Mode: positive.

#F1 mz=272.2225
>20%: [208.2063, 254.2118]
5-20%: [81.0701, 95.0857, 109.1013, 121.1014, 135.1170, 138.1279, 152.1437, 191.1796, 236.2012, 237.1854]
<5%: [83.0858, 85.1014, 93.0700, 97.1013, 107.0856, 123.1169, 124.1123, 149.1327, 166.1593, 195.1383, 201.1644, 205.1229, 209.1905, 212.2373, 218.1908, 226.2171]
Main product ions: 254.2118 C15H28NO2+, 208.2063 C14H26N+, 95.0857 C7H11+. Likely formula C15H29NO3 ([M+H]+, ion C15H30NO3+). Confidence 0.98. Elutes at 8.9 min.
Ranked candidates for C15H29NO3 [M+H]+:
  15-amino-15-oxopentadecanoic acid, NC(=O)CCCCCCCCCCCCCC(=O)O (in silico), p=16%
  none of these, p=84%

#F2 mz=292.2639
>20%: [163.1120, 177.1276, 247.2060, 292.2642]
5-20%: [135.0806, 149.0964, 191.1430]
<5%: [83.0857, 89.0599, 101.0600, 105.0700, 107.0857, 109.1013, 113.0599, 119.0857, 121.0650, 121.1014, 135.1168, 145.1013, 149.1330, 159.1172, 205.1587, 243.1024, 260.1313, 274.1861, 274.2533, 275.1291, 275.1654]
Fragments: 247.2060 C17H27O+, 191.1430 C13H19O+, 177.1276 C12H17O+, 163.1120 C11H15O+, 149.0964 C10H13O+, 135.0806 C9H11O+. The ion is C19H34NO+. Confidence 1.00. Elutes at 8.9 min.

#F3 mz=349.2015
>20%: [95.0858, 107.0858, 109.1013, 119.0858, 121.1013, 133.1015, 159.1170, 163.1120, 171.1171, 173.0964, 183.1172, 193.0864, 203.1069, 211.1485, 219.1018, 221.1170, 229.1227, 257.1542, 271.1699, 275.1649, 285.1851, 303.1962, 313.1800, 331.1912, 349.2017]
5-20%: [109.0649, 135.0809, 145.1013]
Fragments: 331.1912 C20H27O4+, 257.1542 C17H21O2+. Likely formula C20H28O5 ([M+H]+, ion C20H29O5+). Confidence 0.87. Elutes at 9.0 min.

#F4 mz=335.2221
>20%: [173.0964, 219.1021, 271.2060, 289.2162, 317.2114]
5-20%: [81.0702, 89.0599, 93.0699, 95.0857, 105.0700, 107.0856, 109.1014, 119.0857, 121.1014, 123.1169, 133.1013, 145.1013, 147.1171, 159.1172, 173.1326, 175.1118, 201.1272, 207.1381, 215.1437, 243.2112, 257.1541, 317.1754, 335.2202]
Peaks explained: 289.2162 C19H29O2+, 271.2060 C19H27O+, 219.1021 C13H15O3+. Likely formula C20H30O4 ([M+H]+, ion C20H31O4+). Confidence 0.85. Elutes at 9.0 min.

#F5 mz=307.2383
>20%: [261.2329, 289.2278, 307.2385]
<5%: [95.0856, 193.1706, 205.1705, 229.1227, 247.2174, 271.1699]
Fragment formulas: 289.2278 C18H29N2O+, 261.2329 C17H29N2+. The ion is C18H31N2O2+. Confidence 0.99. Elutes at 9.0 min.

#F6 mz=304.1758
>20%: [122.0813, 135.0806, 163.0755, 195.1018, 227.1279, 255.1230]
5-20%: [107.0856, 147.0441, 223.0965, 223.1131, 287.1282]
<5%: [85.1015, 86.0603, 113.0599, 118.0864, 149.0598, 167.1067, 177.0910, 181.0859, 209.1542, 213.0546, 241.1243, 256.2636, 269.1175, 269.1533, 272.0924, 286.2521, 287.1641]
Fragments: 195.1018 C11H15O3+, 163.0755 C10H11O2+. The ion is C14H26NO6+. Confidence 1.00. Elutes at 9.0 min.

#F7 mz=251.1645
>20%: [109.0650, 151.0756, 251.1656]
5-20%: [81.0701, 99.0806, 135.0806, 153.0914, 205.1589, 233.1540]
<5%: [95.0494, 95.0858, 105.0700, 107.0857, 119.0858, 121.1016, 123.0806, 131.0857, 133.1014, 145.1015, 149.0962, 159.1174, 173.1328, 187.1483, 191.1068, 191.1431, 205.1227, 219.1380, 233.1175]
Fragments: 233.1540 C15H21O2+, 151.0756 C9H11O2+, 109.0650 C7H9O+. The ion is C15H23O3+. Confidence 1.00. Elutes at 9.1 min.

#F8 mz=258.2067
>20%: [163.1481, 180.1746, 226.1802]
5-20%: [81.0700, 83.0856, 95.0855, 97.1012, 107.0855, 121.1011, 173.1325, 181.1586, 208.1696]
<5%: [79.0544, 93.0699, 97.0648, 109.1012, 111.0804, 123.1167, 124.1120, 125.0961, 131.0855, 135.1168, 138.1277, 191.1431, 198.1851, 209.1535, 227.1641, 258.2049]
Fragments: 226.1802 C13H24NO2+, 180.1746 C12H22N+. The ion is C14H28NO3+. Likely class: Fatty Acyls. Confidence 1.00. Elutes at 9.2 min.

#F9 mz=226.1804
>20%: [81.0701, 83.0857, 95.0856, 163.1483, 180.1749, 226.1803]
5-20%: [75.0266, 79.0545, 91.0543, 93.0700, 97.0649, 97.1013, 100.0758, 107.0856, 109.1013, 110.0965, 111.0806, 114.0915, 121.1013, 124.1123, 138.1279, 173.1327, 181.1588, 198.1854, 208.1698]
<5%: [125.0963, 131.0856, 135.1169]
Peaks explained: 180.1749 C12H22N+, 163.1483 C12H19+, 81.0701 C6H9+. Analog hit: Brassylic acid | O=C(O)CCCCCCCCCCCC(=O)O | [M+H-H2O]+ | delta -0.9840 | +HN -O. Ion formula C13H24NO2+. Reads as O replaced by NH (such as acid to amide). Treat the relationship as a lead only. May be an in-source fragment of F8. Elutes at 9.2 min.

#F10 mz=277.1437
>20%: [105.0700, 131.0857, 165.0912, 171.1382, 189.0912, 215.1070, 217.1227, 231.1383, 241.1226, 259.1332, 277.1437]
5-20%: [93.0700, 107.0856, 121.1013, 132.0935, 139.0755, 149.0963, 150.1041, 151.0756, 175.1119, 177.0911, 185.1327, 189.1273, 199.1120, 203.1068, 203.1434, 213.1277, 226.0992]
Main product ions: 259.1332 C16H19O3+, 241.1226 C16H17O2+, 231.1383 C15H19O2+, 131.0857 C10H11+. The ion is C16H21O4+. Confidence 1.00. Elutes at 9.2 min.

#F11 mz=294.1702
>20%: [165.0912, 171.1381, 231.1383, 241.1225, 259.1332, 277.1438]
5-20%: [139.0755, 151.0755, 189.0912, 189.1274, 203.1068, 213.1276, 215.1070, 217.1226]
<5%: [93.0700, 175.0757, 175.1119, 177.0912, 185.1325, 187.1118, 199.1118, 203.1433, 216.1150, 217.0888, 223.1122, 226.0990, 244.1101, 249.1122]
Assigned ions: 277.1438 C16H21O4+, 231.1383 C15H19O2+. Likely formula C16H20O4 ([M+NH4]+, ion C16H24NO4+). Confidence 0.98. Elutes at 9.2 min.
Ranked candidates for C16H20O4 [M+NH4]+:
  CC1=C(C)C(=O)C(CCC2(C)CCC(=O)O2)=C(C)C1=O, p=24%
  CC(=CCC1=C(C)C(=O)C(C)=C(C)C1=O)CCC(=O)O, p=16%
  none of these, p=60%

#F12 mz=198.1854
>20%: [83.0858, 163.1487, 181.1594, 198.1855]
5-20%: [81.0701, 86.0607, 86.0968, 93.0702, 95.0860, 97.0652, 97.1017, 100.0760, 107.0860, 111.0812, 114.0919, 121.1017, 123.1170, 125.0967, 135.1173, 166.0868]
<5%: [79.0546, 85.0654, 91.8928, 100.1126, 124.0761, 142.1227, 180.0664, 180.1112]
Peaks explained: 181.1594 C12H21O+, 163.1487 C12H19+, 83.0858 C6H11+. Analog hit: 3-hydroxylauric acid | CCCCCCCCCC(O)CC(=O)O | [M+H-H2O]+ | delta -0.9840 | +HN -O. That gives C12H24NO+. Reads as O replaced by NH (such as acid to amide). The formula is firmer than the structure. Elutes at 9.2 min.

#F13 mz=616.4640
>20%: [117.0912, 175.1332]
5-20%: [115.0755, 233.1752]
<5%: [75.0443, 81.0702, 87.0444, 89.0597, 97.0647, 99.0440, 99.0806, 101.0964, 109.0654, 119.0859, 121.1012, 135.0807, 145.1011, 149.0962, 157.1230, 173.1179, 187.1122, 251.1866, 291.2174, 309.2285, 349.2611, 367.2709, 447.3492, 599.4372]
Fragment formulas: 233.1752 C12H25O4+, 175.1332 C9H19O3+, 117.0912 C6H13O2+, 115.0755 C6H11O2+. PPG (10), CC(O)COC(C)COC(C)COC(C)COC(C)COC(C)COC(C)COC(C)COC(C)COC(C)CO or a close isomer (C30H62O11, [M+NH4]+). Confidence 0.95. Elutes at 9.2 min.
Ranked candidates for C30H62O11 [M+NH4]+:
  PPG (10), CC(O)COC(C)COC(C)COC(C)COC(C)COC(C)COC(C)COC(C)COC(C)COC(C)CO, p=48%
  CC(O)COC(C)COC(C)COC(C)COC(C)COCC(C)OCC(C)OCC(C)OCC(C)OCC(C)O, p=10%
  none of these, p=42%

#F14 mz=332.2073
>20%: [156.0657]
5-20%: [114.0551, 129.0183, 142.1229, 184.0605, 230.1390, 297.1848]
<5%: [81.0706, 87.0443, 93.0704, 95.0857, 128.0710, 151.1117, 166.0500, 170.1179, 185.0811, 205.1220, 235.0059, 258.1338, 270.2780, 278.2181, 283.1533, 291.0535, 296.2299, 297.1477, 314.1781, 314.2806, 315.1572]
Assigned ions: 230.1390 C11H20NO4+, 156.0657 C7H10NO3+, 142.1229 C8H16NO+, 129.0183 C5H5O4+, 114.0551 C5H8NO2+. Likely formula C16H29NO6 ([M+H]+, ion C16H30NO6+). Confidence 0.94. Elutes at 9.2 min.

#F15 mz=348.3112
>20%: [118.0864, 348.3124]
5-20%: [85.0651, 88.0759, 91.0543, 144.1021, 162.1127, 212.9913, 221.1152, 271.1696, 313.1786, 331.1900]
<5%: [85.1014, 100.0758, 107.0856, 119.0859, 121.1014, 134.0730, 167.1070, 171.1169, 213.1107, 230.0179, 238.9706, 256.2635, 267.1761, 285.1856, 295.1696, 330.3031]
Likely formula C19H41NO4 ([M+H]+, ion C19H42NO4+). Confidence 0.92. Elutes at 9.3 min.
Ranked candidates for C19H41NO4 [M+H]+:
  1-[bis(2-hydroxyethyl)amino]-3-dodecoxypropan-2-ol, CCCCCCCCCCCCOCC(O)CN(CCO)CCO, p=27%
  none of these, p=73%

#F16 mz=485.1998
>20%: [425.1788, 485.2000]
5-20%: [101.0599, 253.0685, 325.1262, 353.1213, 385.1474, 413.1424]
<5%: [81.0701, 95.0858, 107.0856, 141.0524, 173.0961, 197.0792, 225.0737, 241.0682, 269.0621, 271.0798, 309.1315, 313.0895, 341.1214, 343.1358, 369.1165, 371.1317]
Fragments: 425.1788 C19H30NaO9+, 325.1262 C14H22NaO7+. Likely formula C21H34O11 ([M+Na]+, ion C21H34NaO11+). Confidence 0.97. Elutes at 9.3 min.

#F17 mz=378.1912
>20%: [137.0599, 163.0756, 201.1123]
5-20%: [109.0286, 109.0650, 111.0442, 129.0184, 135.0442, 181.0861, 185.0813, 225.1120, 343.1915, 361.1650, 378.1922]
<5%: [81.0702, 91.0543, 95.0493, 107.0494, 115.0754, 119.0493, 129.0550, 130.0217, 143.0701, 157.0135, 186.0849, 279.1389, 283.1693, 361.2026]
Fragments: 201.1123 C10H17O4+, 163.0756 C10H11O2+, 137.0599 C8H9O2+. The ion is C20H28NO6+. Confidence 1.00. Elutes at 9.3 min.

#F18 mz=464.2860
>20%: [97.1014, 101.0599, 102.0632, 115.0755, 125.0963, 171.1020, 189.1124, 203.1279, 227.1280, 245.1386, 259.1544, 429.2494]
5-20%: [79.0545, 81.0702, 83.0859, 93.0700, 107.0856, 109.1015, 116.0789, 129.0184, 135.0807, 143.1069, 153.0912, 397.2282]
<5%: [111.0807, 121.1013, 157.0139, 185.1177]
Peaks explained: 245.1386 C12H21O5+, 227.1280 C12H19O4+. Likely formula C22H38O9 ([M+NH4]+, ion C22H42NO9+). Confidence 0.97. Elutes at 9.3 min.
Ranked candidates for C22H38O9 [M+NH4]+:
  COC(=O)CCCCCCCC(=O)OCC(O)COC(=O)CCCCCCCC(=O)O (in silico), p=5%
  COC(=O)CCCCCCCC(=O)OC(CO)COC(=O)CCCCCCCC(=O)O (in silico), p=4%
  COC(=O)CCCCCCCC(=O)OCC(CO)OC(=O)CCCCCCCC(=O)O (in silico), p=4%
  none of these, p=87%

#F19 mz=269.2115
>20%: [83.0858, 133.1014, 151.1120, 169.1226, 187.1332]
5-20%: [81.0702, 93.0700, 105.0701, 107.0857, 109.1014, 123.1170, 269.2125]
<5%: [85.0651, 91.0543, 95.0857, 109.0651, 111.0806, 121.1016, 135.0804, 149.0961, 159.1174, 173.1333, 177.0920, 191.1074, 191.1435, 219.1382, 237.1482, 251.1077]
Main product ions: 151.1120 C10H15O+, 133.1014 C10H13+, 83.0858 C6H11+. The ion is C16H29O3+. Confidence 0.99. Elutes at 9.3 min.

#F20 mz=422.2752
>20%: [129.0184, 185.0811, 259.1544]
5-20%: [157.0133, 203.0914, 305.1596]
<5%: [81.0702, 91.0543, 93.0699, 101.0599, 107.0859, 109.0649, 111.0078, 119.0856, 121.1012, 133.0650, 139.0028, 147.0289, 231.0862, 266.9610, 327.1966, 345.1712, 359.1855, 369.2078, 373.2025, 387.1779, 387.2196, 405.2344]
Likely formula C20H36O8 ([M+NH4]+, ion C20H40NO8+). Confidence 0.98. Elutes at 9.4 min.

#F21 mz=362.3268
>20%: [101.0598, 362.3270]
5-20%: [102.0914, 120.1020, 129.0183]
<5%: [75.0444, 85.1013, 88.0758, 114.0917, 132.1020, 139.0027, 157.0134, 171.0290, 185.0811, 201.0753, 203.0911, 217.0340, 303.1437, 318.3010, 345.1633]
Peaks explained: 120.1020 C5H14NO2+, 102.0914 C5H12NO+, 101.0598 C5H9O2+, 88.0758 C4H10NO+. Likely formula C20H44NO4 ([M]+, ion C20H44NO4+). Likely class: Organonitrogen compounds. Confidence 0.95. Elutes at 9.4 min.
Ranked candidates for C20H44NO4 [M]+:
  CCCCCCCCCCCCOCC(O)C[N+](C)(CCO)CCO, p=17%
  none of these, p=83%

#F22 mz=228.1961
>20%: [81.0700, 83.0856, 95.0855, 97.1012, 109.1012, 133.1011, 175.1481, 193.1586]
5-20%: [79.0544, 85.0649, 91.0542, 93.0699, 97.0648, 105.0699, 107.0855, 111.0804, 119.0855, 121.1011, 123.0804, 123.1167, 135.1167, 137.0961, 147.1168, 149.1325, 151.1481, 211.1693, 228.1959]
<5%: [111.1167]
Fragments: 175.1481 C13H19+, 109.1012 C8H13+, 95.0855 C7H11+, 81.0700 C6H9+. The ion is C13H26NO2+. Likely class: Fatty Acyls. Confidence 1.00. Elutes at 9.4 min.

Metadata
Source given for the study: environmental samples
MS platform: Q Exactive
Study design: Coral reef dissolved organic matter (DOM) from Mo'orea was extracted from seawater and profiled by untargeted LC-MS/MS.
Setting: coral reef, Mo'orea
Method: Q Exactive LC-MS/MS, PPL extract
Material: seawater DOM (PPL extract)
Dataset: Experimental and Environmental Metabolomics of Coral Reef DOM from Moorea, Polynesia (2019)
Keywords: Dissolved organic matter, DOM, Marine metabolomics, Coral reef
